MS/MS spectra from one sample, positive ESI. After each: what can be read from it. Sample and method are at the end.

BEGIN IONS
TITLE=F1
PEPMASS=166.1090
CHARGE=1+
56.050 2
67.030 4
83.024 11
83.061 4
107.061 4
109.076 4
122.072 4
124.051 3
124.087 29 C6H10N3+ (CH2N2 lost)
125.082 100 C5H9N4+ (C2H3N lost)
148.087 7
149.082 12 C7H9N4+ (NH3 lost)
150.103 5
166.110 24 precursor
END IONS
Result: Ion formula C7H12N5+; adduct and structure open. RT = 553 s

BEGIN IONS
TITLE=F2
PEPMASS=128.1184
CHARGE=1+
59.061 18 C2H7N2+ (C4H7N lost)
60.045 5
70.065 61 C4H8N+ (C2H6N2 lost)
83.061 4
84.056 2
84.081 4
85.076 41 C4H9N2+ (C2H5N lost)
110.071 2
111.092 100 C6H11N2+ (NH3 lost)
128.119 35 precursor
END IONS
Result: Ion formula C6H14N3+; adduct and structure open. RT = 551 s.
Ranked candidates for C6H13N3 [M+H]+: 2-(2-methyl-4,5-dihydroimidazol-1-yl)ethanamine, CC1=NCCN1CCN, p=10%; other, p=90%

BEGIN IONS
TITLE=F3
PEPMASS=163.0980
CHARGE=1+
52.964 3
54.034 39 C3H4N+ (C5H7N3 lost)
58.896 3
73.883 3
81.045 58 C4H5N2+ (C4H6N2 lost)
82.053 94
95.061 4 C5H7N2+ (C3H4N2 lost)
121.064 10
121.107 4
122.072 51 C6H8N3+ (C2H3N lost)
123.079 100 C6H9N3+•
127.118 3
136.087 9 C7H10N3+ (HCN lost)
140.082 12
158.962 4
163.098 49 precursor
END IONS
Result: Ion formula C8H11N4+; adduct and structure open. RT = 552 s

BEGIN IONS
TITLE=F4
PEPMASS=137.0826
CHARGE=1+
55.030 4 C2H3N2+ (C4H6N2 lost)
56.050 45 C3H6N+ (C3H3N3 lost)
57.021 4
57.045 11 C2H5N2+ (C4H4N2 lost)
58.029 9
58.066 5
71.061 7 C3H7N2+ (C3H2N2 lost)
80.050 6 C5H6N+ (CH3N3 lost)
81.045 14 C4H5N2+ (C2H4N2 lost)
82.065 7 C5H8N+ (CHN3 lost)
93.895 4
95.061 6 C5H7N2+ (CH2N2 lost)
96.056 7 C4H6N3+ (C2H3N lost)
97.040 4
97.063 4
97.071 3
97.076 27 C5H9N2+ (CN2 lost)
98.048 29
98.071 100 C4H8N3+ (C2HN lost)
99.056 5
111.092 7
112.087 4
121.076 18
122.072 38
END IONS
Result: Ion formula C6H9N4+; adduct and structure open. RT = 550 s

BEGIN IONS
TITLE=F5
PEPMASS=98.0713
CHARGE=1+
54.034 14 C3H4N+ (CH4N2 lost)
57.045 31 C2H5N2+ (C2H3N lost)
71.061 3
81.045 100 C4H5N2+ (NH3 lost)
82.048 9
82.065 7
98.071 100 precursor
END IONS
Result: Ion formula C4H8N3+; adduct and structure open. RT = 550 s

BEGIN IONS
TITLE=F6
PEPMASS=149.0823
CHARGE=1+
67.029 100 C3H3N2+ (C4H6N2 lost)
108.068 17 C6H8N2+•
122.071 10 C6H8N3+ (HCN lost)
140.082 3
149.082 11 precursor
END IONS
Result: Ion formula C7H9N4+; adduct and structure open. RT = 551 s

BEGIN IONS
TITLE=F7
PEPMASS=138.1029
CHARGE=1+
55.030 8 C2H3N2+ (C5H9N lost)
55.042 5
56.013 4
56.050 54 C3H6N+ (C4H6N2 lost)
57.041 3
57.045 4 C2H5N2+ (C5H7N lost)
70.066 5 C4H8N+ (C3H4N2 lost)
80.050 4 C5H6N+ (C2H6N2 lost)
81.045 10 C4H5N2+ (C3H7N lost)
82.066 6 C5H8N+ (C2H4N2 lost)
83.060 7 C4H7N2+ (C3H5N lost)
95.061 9 C5H7N2+ (C2H5N lost)
96.056 25 C4H6N3+ (C3H6 lost)
97.076 18 C5H9N2+ (C2H3N lost)
98.048 11
98.071 26 C4H8N3+ (C3H4 lost)
111.092 6 C6H11N2+ (HCN lost)
121.076 16 C7H9N2+ (NH3 lost)
122.072 9 C6H8N3+ (CH4 lost)
138.103 100 precursor
END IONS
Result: Ion formula C7H12N3+; adduct and structure open. RT = 552 s

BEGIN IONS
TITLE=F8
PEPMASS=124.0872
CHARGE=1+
56.050 22 C3H6N+ (C3H4N2 lost)
58.066 27 C3H8N+ (C3H2N2 lost)
59.061 57 C2H7N2+ (C4H3N lost)
68.050 70 C4H6N+ (C2H4N2 lost)
70.065 35 C4H8N+ (C2H2N2 lost)
81.045 41 C4H5N2+ (C2H5N lost)
82.065 45 C5H8N+ (CH2N2 lost)
83.061 44 C4H7N2+ (C2H3N lost)
84.045 13
84.056 15 C3H6N3+ (C3H4 lost)
84.064 40
84.081 15 C5H10N+ (CN2 lost)
85.076 100 C4H9N2+ (C2HN lost)
86.084 36
97.014 13
97.077 15 C5H9N2+ (HCN lost)
99.092 12
108.081 14
109.076 85
END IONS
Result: Ion formula C6H10N3+; adduct and structure open. RT = 551 s

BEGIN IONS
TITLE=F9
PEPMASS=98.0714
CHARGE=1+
54.034 23 C3H4N+ (CH4N2 lost)
57.045 32 C2H5N2+ (C2H3N lost)
71.061 2
81.045 98 C4H5N2+ (NH3 lost)
98.071 100 precursor
END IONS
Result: Ion formula C4H8N3+; adduct and structure open. RT = 550 s

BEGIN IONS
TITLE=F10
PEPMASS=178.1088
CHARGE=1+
56.014 4
59.061 4
68.050 3
69.090 3
95.061 23 C5H7N2+ (C3H5N3 lost)
96.056 11 C4H6N3+ (C4H6N2 lost)
97.040 6
109.076 3
110.071 10 C5H8N3+ (C3H4N2 lost)
120.056 11 C6H6N3+ (C2H6N2 lost)
121.077 3
122.071 5 C6H8N3+ (C2H4N2 lost)
124.087 4 C6H10N3+ (C2H2N2 lost)
125.908 3
136.088 16 C7H10N3+ (CH2N2 lost)
137.083 100 C6H9N4+ (C2H3N lost)
138.066 4
151.098 6 C7H11N4+ (HCN lost)
161.082 29 C8H9N4+ (NH3 lost)
163.966 3
178.109 30 precursor
END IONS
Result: Ion formula C8H12N5+; adduct and structure open. RT = 551 s

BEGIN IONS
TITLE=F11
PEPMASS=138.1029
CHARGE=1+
54.034 3
56.050 9 C3H6N+ (C4H6N2 lost)
57.045 13 C2H5N2+ (C5H7N lost)
58.029 61
58.066 8 C3H8N+ (C4H4N2 lost)
59.061 5 C2H7N2+ (C5H5N lost)
70.065 4
71.061 4
72.081 3
81.045 10 C4H5N2+ (C3H7N lost)
82.065 7 C5H8N+ (C2H4N2 lost)
83.061 5 C4H7N2+ (C3H5N lost)
84.045 3
95.060 20 C5H7N2+ (C2H5N lost)
96.081 5 C6H10N+ (CH2N2 lost)
97.076 20 C5H9N2+ (C2H3N lost)
98.048 7
98.071 100 C4H8N3+ (C3H4 lost)
99.056 25
99.074 5
99.092 13 C5H11N2+ (C2HN lost)
111.092 6 C6H11N2+ (HCN lost)
112.087 8 C5H10N3+ (C2H2 lost)
116.972 5
122.072 50 C6H8N3+ (CH4 lost)
123.092 20
END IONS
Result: Ion formula C7H12N3+; adduct and structure open. RT = 552 s

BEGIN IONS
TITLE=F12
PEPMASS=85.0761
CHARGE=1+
50.065 2
57.986 2
58.066 15 C3H8N+ (HCN lost)
63.977 2
68.050 68 C4H6N+ (NH3 lost)
83.061 3
85.076 100 precursor
END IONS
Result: Ion formula C4H9N2+; adduct and structure open. RT = 551 s

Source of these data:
Species: Homo sapiens
Mass spectrometer: Q Exactive
This injection: method: C18 LC-MS/MS positive mode DDA, Q Exactive; material: tooth crown (enamel and dentin); treatment: no bleaching (control)
Project: phase 3 300 human teeth samples
Repository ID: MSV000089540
